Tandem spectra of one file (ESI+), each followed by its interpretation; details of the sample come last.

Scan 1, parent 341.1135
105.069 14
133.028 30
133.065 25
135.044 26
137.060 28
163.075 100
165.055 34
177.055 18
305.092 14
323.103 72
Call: C18H17N2O5+; most likely C18H16N2O5 as [M+H]+. No structure assigned. Retention 1.5 min.
Assigned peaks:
  323.103 C18H15N2O4+ (loss of H2O)
  305.092 C18H13N2O3+ (loss of 2 H2O)
  177.055 C10H9O3+
  165.055 C9H9O3+
  163.075 C10H11O2+
  137.060 C8H9O2+
  135.044 C8H7O2+
  133.065 C9H9O+
  133.028 C8H5O2+
  105.069 C8H9+

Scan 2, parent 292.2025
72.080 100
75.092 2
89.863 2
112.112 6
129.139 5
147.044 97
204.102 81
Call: C16H26N3O2+; most likely C16H25N3O2 as [M+H]+. No structure assigned. Retention 1.6 min.
Assigned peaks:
  204.102 C12H14NO2+ (loss of C4H12N2)
  147.044 C9H7O2+
  129.139 C7H17N2+
  112.112 C7H14N+
  72.080 C4H10N+
Structure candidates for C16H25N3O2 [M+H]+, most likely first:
  NCCCCNCCCNC(=O)C=Cc1ccc(O)cc1 (in silico): 0.19
  p-Coumaroyl spermidine, NCCCNCCCCNC(=O)C=Cc1ccc(O)cc1: 0.13
  none of these: 0.68

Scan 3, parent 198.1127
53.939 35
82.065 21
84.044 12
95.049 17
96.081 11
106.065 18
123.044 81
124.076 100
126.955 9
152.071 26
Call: C10H16NO3+; most likely C10H15NO3 as [M+H]+. No structure assigned. Retention 1.3 min.
Assigned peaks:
  152.071 C8H10NO2+ (loss of C2H6O)
  124.076 C7H10NO+ (loss of C3H6O2)
  123.044 C7H7O2+ (loss of C3H9NO)
  106.065 C7H8N+ (loss of C3H8O3)
  96.081 C6H10N+
  95.049 C6H7O+
  84.044 C4H6NO+
  82.065 C5H8N+

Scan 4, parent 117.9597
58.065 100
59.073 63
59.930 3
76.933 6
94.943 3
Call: Not annotated. Retention 1.5 min.

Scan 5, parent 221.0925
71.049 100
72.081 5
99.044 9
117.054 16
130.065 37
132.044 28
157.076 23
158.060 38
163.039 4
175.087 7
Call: C11H13N2O3+; most likely C11H12N2O3 as [M+H]+. No structure assigned. Retention 1.4 min.
Assigned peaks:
  175.087 C10H11N2O+ (loss of CH2O2)
  163.039 C9H7O3+ (loss of C2H6N2)
  158.060 C10H8NO+ (loss of CH5NO2)
  157.076 C10H9N2+ (loss of CH2O2 + H2O)
  132.044 C8H6NO+ (loss of C3H7NO2)
  130.065 C9H8N+ (loss of C2H5NO3)
  117.054 C5H9O3+
  99.044 C5H7O2+
  71.049 C4H7O+
Structure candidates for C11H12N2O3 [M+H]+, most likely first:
  Oxindolylalanine, NC(CC1C(=O)Nc2ccccc21)C(=O)O: 0.44
  O=CC1CC2(O)c3ccccc3NC2(O)N1: 0.06
  2-amino-3-(3-hydroxyindol-3-yl)propanoic acid, NC(CC1(O)C=Nc2ccccc21)C(=O)O: 0.03
  none of these: 0.47

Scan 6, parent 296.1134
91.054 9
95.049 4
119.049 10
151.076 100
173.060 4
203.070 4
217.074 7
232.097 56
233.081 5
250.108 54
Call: C14H18NO6+; most likely C14H17NO6 as [M+H]+. No structure assigned. Retention 1.4 min.
Assigned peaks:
  250.108 C13H16NO4+ (loss of CH2O2)
  233.081 C13H13O4+ (loss of CH5NO2)
  232.097 C13H14NO3+ (loss of CH2O2 + H2O)
  203.070 C12H11O3+ (loss of C2H7NO3)
  173.060 C11H9O2+
  151.076 C9H11O2+
  119.049 C8H7O+
  91.054 C7H7+

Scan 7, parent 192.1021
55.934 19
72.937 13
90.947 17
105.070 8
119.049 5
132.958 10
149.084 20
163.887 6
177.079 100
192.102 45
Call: Composition C11H14NO2+; not identified further. Retention 1.7 min.
Assigned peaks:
  192.102 C11H14NO2+ precursor
  177.079 C10H11NO2+•
  149.084 C9H11NO+•
  119.049 C8H7O+ (loss of C3H7NO)
  105.070 C8H9+ (loss of C3H5NO2)

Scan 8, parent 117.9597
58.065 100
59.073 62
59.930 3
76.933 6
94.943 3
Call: Unassigned. Retention 1.5 min.

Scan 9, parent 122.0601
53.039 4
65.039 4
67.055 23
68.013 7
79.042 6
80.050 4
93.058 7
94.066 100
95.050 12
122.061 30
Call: Composition C7H8NO+; not identified further. Retention 1.4 min.
Assigned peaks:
  122.061 C7H8NO+ precursor
  95.050 C6H7O+ (loss of HCN)
  94.066 C6H8N+ (loss of CO)
  80.050 C5H6N+ (loss of C2H2O)
  68.013 C3H2NO+ (loss of C4H6)
  67.055 C5H7+ (loss of C2HNO)
  65.039 C5H5+ (loss of C2H3NO)

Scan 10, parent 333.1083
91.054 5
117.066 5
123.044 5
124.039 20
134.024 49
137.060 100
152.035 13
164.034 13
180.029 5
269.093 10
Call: Tentative composition C16H17N2O6+. Retention 1.4 min.
Assigned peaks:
  269.093 C15H13N2O3+ (loss of CH2O2 + H2O)
  180.029 C8H6NO4+
  164.034 C8H6NO3+
  152.035 C7H6NO3+
  137.060 C8H9O2+
  134.024 C7H4NO2+
  124.039 C6H6NO2+
  123.044 C7H7O2+
  117.066 C4H9N2O2+
  91.054 C7H7+

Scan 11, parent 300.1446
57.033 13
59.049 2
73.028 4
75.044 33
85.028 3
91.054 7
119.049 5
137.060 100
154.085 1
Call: Composition C14H22NO6+; not identified further. Retention 1.7 min.
Assigned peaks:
  137.060 C8H9O2+
  119.049 C8H7O+
  91.054 C7H7+
  75.044 C3H7O2+
  57.033 C3H5O+

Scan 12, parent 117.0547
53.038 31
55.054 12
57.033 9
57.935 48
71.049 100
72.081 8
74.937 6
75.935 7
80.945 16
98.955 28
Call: Composition C5H9O3+; not identified further. May be an in-source fragment. Retention 1.4 min.
Assigned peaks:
  71.049 C4H7O+ (loss of CH2O2)
  57.033 C3H5O+ (loss of C2H4O2)
  55.054 C4H7+ (loss of CH2O3)
  53.038 C4H5+ (loss of CH2O2 + H2O)

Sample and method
Sample origin: Piper
Acquired on: Orbitrap ID-X
Preparation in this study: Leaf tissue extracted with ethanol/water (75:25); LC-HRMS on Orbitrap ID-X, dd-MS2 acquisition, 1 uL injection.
Material: leaf
Method: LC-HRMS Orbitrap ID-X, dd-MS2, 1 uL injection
Extract: ethanol/water 75:25
Title: Piper Plants LC-HRMS Screening
Tags: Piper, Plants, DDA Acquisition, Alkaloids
